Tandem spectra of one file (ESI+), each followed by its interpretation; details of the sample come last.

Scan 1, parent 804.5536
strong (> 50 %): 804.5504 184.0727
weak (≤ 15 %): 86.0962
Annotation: Lipid: PC 38:7 (C46H78NO8P, [M+H]+). Sum composition; the individual chains are not resolved.
Assigned peaks: 804.5504: C46H79NO8P+ (precursor) | 184.0727: C5H15NO4P+

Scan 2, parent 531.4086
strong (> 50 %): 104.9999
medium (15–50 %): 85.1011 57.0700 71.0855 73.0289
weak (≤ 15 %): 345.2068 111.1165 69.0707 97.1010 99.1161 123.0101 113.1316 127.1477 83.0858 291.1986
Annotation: [M+H]+ of C30H58O5S; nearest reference OC(CCCCC)CCCCCCOC(=O)CCSCCC(=O)OCCCCCCCCCCCC, or a close isomer. Branching and double-bond position are not determined by this spectrum. Class: Carboxylic acids and derivatives.
Assigned peaks: 291.1986: C15H31O3S+ | 127.1477: C9H19+ | 123.0101: C3H7O3S+ | 113.1316: C8H17+ | 111.1165: C8H15+ | 104.9999: C3H5O2S+ | 99.1161: C7H15+ | 97.1010: C7H13+ | 85.1011: C6H13+ | 83.0858: C6H11+ | 73.0289: C3H5O2+ | 71.0855: C5H11+

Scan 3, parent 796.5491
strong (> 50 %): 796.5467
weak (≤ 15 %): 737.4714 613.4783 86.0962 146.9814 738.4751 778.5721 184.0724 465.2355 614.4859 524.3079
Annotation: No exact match. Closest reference: PC 34:1 ([M+Na]+ 782.5670), shifted by +13.9793 (+O -H2). (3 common, 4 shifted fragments) Likely C42H80NO9P, observed as [M+Na]+. Probably CH2 oxidized to a carbonyl; the site is not known.
Assigned peaks: 796.5467: C42H80NNaO9P+ (precursor) | 737.4714: C39H71NaO9P+ loss of C3H9N | 614.4859: C33H70NNaO5P+ | 146.9814: C2H5NaO4P+ | 86.0962: C5H12N+

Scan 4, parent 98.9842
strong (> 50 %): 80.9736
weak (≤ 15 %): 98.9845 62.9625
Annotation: Composition H4O4P+; not identified further. May be an in-source fragment. Confidence 0.96.
Assigned peaks: 98.9845: H4O4P+ (precursor) | 80.9736: H2O3P+ loss of H2O

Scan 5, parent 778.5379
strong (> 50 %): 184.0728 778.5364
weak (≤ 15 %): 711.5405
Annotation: Level 3: PC 36:6 | C44H76NO8P | [M+H]+. Sum composition; the individual chains are not resolved.
Assigned peaks: 778.5364: C44H77NO8P+ (precursor) | 184.0728: C5H15NO4P+

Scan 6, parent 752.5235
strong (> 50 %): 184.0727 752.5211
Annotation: Level 3: PC 34:5 | C42H74NO8P | [M+H]+. Only the total of carbons and double bonds is known.
Assigned peaks: 752.5211: C42H75NO8P+ (precursor) | 184.0727: C5H15NO4P+

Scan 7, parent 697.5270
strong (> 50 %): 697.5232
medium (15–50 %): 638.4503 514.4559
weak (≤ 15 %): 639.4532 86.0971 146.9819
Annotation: Lipid SM 32:1;O2 (C37H75N2O6P, [M+Na]+); chains and positions are not fixed. Confidence 0.95.
Assigned peaks: 697.5232: C37H75N2NaO6P+ (precursor) | 638.4503: C34H66NNaO6P+ loss of C3H9N | 514.4559: C32H61NNaO2+ | 146.9819: C2H5NaO4P+ | 86.0971: C5H12N+

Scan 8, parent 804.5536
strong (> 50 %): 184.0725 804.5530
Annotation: Lipid PC 38:7 (C46H78NO8P, [M+H]+); chains and positions are not fixed. Confidence 1.00.
Assigned peaks: 804.5530: C46H79NO8P+ (precursor) | 184.0725: C5H15NO4P+

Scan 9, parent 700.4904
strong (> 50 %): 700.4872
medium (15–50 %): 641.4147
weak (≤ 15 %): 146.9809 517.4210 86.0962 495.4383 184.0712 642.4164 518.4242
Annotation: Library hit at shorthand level: PC 28:0 | C36H72NO8P | [M+Na]+.
Assigned peaks: 700.4872: C36H72NNaO8P+ (precursor) | 641.4147: C33H63NaO8P+ loss of C3H9N | 517.4210: C31H58NaO4+ | 146.9809: C2H5NaO4P+ | 86.0962: C5H12N+

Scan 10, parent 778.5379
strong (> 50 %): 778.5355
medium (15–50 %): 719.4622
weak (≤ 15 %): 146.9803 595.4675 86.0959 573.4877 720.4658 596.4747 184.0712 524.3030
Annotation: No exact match. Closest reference: PC 34:1 ([M+Na]+ 782.5670), shifted by -4.0313 (-H4). 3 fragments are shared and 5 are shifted. Ion C42H78NNaO8P+, neutral C42H78NO8P. Most simply four fewer hydrogens (two more double bonds or rings), position undetermined.
Assigned peaks: 778.5355: C42H78NNaO8P+ (precursor) | 719.4622: C39H69NaO8P+ loss of C3H9N | 596.4747: C33H68NNaO4P+ | 573.4877: C37H65O4+ | 86.0959: C5H12N+

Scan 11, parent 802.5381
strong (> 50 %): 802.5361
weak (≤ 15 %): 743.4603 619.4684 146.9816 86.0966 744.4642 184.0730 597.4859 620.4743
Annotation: Ion C44H78NNaO8P+, likely [M+Na]+ of C44H78NO8P; structure open. Likely class: Glycerophospholipids. Confidence 0.94.
Assigned peaks: 802.5361: C44H78NNaO8P+ (precursor) | 743.4603: C41H69NaO8P+ loss of C3H9N | 146.9816: C2H5NaO4P+ | 86.0966: C5H12N+

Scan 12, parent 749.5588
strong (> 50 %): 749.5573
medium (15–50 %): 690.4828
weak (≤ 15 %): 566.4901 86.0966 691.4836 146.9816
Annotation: Lipid SM 36:3;O2 (C41H79N2O6P, [M+Na]+); chains and positions are not fixed. Confidence 0.97.
Assigned peaks: 749.5573: C41H79N2NaO6P+ (precursor) | 690.4828: C38H70NNaO6P+ loss of C3H9N | 146.9816: C2H5NaO4P+ | 86.0966: C5H12N+

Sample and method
Species: Homo sapiens
Acquired on: 6545 Q-TOF LC/MS
Title: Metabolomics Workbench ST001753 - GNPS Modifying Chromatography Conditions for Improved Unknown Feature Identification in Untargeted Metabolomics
Tags: GNPS
MassIVE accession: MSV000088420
